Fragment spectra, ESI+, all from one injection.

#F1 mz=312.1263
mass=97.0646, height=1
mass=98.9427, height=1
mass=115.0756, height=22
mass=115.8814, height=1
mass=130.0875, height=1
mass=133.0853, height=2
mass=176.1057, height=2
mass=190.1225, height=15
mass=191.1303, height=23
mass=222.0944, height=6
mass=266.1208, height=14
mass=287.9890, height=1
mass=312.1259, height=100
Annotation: Peaks explained: 266.1208 C14H20NO2S+, 222.0944 C12H16NOS+, 190.1225 C12H16NO+, 115.0756 C6H11O2+, 97.0646 C6H9O+. Formula C15H21NO4S ([M+H]+), rings plus double bonds: 6. No structure assigned. tR 2.3 min.

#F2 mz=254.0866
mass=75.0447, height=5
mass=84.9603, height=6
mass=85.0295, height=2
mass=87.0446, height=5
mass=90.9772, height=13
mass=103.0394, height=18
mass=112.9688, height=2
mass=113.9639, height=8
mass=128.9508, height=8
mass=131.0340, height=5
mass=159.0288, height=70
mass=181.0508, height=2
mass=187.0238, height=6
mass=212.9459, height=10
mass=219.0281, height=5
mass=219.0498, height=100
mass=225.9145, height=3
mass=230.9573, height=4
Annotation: Peaks explained: 219.0498 C8H11O7+, 159.0288 C6H7O5+. Likely formula C8H12O8 ([M+NH4]+, ion C8H16NO8+). tR 1.6 min.
Structure candidates for C8H12O8 [M+NH4]+, most likely first: COC(=O)C(O)C(O)(C(=O)OC)C(=O)OC (in silico) 0.13; COC(=O)C(O)C(O)(CC(=O)O)C(=O)OC 0.09; not listed 0.78

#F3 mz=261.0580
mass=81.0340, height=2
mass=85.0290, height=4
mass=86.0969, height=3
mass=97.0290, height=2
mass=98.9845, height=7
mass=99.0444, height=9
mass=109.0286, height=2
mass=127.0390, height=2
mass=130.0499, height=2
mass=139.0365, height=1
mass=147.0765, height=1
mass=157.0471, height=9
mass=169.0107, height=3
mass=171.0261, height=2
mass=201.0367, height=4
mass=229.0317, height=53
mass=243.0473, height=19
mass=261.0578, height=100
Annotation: Peaks explained: 243.0473 C8H12NaO7+, 229.0317 C7H10NaO7+, 157.0471 C5H10NaO4+, 99.0444 C5H7O2+. Likely formula C8H14O8 ([M+Na]+, ion C8H14NaO8+). tR 0.7 min.

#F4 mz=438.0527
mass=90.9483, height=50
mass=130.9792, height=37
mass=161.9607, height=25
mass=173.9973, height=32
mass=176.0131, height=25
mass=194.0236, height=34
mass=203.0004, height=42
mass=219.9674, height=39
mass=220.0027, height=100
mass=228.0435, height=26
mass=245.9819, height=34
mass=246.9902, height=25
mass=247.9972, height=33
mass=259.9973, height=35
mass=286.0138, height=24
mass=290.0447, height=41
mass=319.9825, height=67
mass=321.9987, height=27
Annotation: Not annotated. tR 1.4 min.

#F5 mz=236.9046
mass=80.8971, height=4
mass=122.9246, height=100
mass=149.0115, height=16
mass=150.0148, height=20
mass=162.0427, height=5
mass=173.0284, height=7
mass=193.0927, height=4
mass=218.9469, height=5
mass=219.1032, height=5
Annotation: No annotation. tR 0.6 min.

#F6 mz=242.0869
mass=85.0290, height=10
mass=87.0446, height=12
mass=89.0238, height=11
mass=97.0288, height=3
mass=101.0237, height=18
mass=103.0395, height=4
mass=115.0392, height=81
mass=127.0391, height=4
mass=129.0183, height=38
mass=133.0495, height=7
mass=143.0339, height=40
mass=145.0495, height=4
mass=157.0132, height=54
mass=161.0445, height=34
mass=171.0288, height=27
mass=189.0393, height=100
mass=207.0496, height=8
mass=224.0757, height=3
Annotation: Assigned ions: 189.0393 C7H9O6+, 161.0445 C6H9O5+, 157.0132 C6H5O5+, 143.0339 C6H7O4+, 129.0183 C5H5O4+, 115.0392 C5H7O3+. Likely formula C7H12O8 ([M+NH4]+, ion C7H16NO8+). tR 0.7 min.
Structure candidates for C7H12O8 [M+NH4]+, most likely first: 2,3,5-trihydroxy-4-methoxyhexanedioic acid, COC(C(O)C(=O)O)C(O)C(O)C(=O)O 0.07; 3,4,5,6-tetrahydroxy-4-methoxyoxane-2-carboxylic acid, COC1(O)C(O)C(O)OC(C(=O)O)C1O 0.04; 3,4,5,6-tetrahydroxy-3-methoxyoxane-2-carboxylic acid, COC1(O)C(C(=O)O)OC(O)C(O)C1O 0.04; 2,3,4-trihydroxy-5-methoxyhexanedioic acid, COC(C(=O)O)C(O)C(O)C(O)C(=O)O (in silico) 0.03; not listed 0.82

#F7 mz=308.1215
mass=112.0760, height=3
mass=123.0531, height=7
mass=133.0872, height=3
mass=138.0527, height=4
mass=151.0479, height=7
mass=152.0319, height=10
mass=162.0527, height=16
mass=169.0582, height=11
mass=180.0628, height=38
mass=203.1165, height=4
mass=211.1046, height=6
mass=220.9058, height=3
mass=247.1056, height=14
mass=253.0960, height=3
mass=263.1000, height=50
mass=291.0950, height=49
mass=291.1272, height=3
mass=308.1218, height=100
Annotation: Fragments: 291.0950 C12H16N2NaO5+, 263.1000 C11H16N2NaO4+, 247.1056 C11H16N2NaO3+, 180.0628 C7H11NNaO3+, 169.0582 C5H10N2NaO3+, 162.0527 C7H9NNaO2+. Likely formula C12H19N3O5 ([M+Na]+, ion C12H19N3NaO5+). Likely class: Carboxylic acids and derivatives. tR 1.0 min.
Structure candidates for C12H19N3O5 [M+Na]+, most likely first: CC(=O)N1CCCC1C(=O)NC(CCC(N)=O)C(=O)O (in silico) 0.20; not listed 0.80

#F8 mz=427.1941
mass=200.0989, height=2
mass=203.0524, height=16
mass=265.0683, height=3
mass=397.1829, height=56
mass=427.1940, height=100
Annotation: Peaks explained: 397.1829 C18H30NaO8+, 265.0683 C11H14NaO6+, 203.0524 C6H12NaO6+. Likely formula C19H32O9 ([M+Na]+, ion C19H32NaO9+). tR 2.4 min.

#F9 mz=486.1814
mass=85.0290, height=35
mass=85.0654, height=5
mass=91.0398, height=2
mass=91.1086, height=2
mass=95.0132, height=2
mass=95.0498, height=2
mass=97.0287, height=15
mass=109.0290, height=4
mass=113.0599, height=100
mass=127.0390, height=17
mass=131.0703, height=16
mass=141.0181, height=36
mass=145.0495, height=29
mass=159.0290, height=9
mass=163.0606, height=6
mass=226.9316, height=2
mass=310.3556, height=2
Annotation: Main product ions: 141.0181 C6H5O4+, 113.0599 C6H9O2+, 85.0290 C4H5O2+. Likely formula C18H28O14 ([M+NH4]+, ion C18H32NO14+). tR 2.3 min.

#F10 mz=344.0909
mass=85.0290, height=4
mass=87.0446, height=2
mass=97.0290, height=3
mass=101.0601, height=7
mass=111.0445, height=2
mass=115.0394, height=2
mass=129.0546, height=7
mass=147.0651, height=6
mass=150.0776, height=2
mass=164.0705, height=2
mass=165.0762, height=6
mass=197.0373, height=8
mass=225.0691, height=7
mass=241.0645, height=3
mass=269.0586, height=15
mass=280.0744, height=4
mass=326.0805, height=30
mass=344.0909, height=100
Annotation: Assigned ions: 326.0805 C13H16N3O5S+, 269.0586 C11H13N2O4S+, 197.0373 C8H9N2O2S+, 101.0601 C5H9O2+. Likely formula C13H17N3O6S ([M+H]+, ion C13H18N3O6S+). tR 0.8 min.

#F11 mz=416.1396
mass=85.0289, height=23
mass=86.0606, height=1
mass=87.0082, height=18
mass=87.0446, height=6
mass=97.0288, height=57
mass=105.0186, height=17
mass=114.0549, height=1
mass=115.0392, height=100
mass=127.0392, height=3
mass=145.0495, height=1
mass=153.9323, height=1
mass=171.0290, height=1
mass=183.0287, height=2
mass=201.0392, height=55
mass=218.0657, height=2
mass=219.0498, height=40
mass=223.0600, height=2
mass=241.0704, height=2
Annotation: Likely formula C14H22O13 ([M+NH4]+, ion C14H26NO13+). Likely class: Organooxygen compounds. tR 0.8 min.

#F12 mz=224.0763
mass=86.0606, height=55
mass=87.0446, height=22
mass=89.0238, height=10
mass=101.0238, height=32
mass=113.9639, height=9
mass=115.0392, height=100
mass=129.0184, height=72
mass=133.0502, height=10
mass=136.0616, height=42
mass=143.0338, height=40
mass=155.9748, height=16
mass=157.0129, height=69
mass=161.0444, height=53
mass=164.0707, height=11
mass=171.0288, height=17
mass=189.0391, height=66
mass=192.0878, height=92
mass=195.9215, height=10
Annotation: Main product ions: 129.0184 C5H5O4+, 115.0392 C5H7O3+. The ion is C7H14NO7+. tR 0.7 min.

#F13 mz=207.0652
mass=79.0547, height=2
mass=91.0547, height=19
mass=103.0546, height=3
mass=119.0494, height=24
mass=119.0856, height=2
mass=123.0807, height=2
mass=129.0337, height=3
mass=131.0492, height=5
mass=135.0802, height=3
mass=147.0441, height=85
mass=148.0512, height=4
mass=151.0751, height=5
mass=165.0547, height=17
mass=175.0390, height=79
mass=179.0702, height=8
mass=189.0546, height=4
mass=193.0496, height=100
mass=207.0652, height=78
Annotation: Peaks explained: 193.0496 C10H9O4+, 175.0390 C10H7O3+, 147.0441 C9H7O2+. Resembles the [M+H-H2O]+ spectrum of IsoFerulic acid (COc1ccc(C=CC(=O)O)cc1O, m/z 177.0546); the precursor differs by +CH2O. Ion formula C11H11O4+. The scaffold is a hypothesis. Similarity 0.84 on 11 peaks. tR 0.3 min.

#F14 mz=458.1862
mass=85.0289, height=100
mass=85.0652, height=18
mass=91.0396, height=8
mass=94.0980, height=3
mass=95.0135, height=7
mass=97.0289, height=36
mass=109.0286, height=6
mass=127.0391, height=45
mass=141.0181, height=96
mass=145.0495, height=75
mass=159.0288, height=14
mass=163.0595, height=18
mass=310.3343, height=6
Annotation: Fragments: 145.0495 C6H9O4+, 141.0181 C6H5O4+, 127.0391 C6H7O3+, 85.0289 C4H5O2+. Likely formula C17H28O13 ([M+NH4]+, ion C17H32NO13+). tR 1.2 min.

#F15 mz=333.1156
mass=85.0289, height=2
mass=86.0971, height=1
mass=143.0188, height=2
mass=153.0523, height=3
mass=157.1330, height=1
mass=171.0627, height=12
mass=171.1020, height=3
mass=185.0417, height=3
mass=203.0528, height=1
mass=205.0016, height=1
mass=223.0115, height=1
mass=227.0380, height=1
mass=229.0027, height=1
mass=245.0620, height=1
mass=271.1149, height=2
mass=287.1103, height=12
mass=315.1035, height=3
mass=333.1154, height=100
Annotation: Assigned ions: 287.1103 C11H20NaO7+, 185.0417 C6H10NaO5+, 171.0627 C6H12NaO4+, 153.0523 C6H10NaO3+. Likely formula C12H22O9 ([M+Na]+, ion C12H22NaO9+). tR 0.9 min.

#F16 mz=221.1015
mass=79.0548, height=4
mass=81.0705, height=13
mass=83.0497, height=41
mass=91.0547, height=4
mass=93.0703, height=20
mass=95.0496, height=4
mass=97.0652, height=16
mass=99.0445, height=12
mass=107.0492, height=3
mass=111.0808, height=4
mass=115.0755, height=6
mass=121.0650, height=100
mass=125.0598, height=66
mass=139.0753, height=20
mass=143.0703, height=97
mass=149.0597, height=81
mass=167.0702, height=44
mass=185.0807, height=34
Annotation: Fragments: 149.0597 C9H9O2+, 143.0703 C7H11O3+, 121.0650 C8H9O+. Likely formula C9H16O6 ([M+H]+, ion C9H17O6+). tR 1.4 min.
Structure candidates for C9H16O6 [M+H]+, most likely first: 3,7-dihydroxynonanedioic acid, O=C(O)CC(O)CCCC(O)CC(=O)O 0.19; 3,5-dihydroxynonanedioic acid, O=C(O)CCCC(O)CC(O)CC(=O)O 0.17; not listed 0.64

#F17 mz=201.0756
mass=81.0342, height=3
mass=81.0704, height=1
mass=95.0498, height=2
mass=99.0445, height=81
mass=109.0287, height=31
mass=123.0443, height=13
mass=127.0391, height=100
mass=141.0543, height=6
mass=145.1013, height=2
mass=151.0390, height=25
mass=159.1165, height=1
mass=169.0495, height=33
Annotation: Fragments: 127.0391 C6H7O3+, 99.0445 C5H7O2+. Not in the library, but it fragments like 3-hydroxy-4-methoxy-2,3-dihydropyran-6-one (COC1=CC(=O)OCC1O) offset by +56.0262 = +C3H4O. That gives C9H12O5 ([M+H]+). The link is tentative. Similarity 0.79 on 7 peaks. tR 0.3 min.

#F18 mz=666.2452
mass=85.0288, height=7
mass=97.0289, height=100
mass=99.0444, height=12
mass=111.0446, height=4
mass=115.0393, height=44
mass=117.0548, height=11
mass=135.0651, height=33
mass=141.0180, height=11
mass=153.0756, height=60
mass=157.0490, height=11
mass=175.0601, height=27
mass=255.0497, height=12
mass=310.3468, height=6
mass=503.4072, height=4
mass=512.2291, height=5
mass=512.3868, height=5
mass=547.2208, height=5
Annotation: Likely formula C24H40O20 ([M+NH4]+, ion C24H44NO20+). tR 0.9 min.

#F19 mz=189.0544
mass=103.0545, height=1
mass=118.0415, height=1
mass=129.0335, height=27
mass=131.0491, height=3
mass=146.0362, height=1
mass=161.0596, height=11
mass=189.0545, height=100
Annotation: Main product ions: 161.0596 C10H9O2+, 131.0491 C9H7O+, 129.0335 C9H5O+. The ion is C11H9O3+. tR 2.5 min.

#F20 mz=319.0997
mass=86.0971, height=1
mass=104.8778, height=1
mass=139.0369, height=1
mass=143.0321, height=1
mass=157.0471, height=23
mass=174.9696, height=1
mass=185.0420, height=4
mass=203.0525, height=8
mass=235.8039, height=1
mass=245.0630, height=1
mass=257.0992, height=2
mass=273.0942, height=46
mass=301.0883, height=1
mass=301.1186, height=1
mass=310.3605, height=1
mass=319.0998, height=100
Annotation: Peaks explained: 273.0942 C10H18NaO7+, 203.0525 C6H12NaO6+, 157.0471 C5H10NaO4+. Likely formula C11H20O9 ([M+Na]+, ion C11H20NaO9+). tR 1.0 min.

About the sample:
Organism: Stachytarpheta cayennensis
MS platform: Q Exactive
Extract: methanol-water (4:1)
Latitude and longitude as deposited: 21.63 N, 158.04 W
Method: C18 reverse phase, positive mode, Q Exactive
Material: plant
Project: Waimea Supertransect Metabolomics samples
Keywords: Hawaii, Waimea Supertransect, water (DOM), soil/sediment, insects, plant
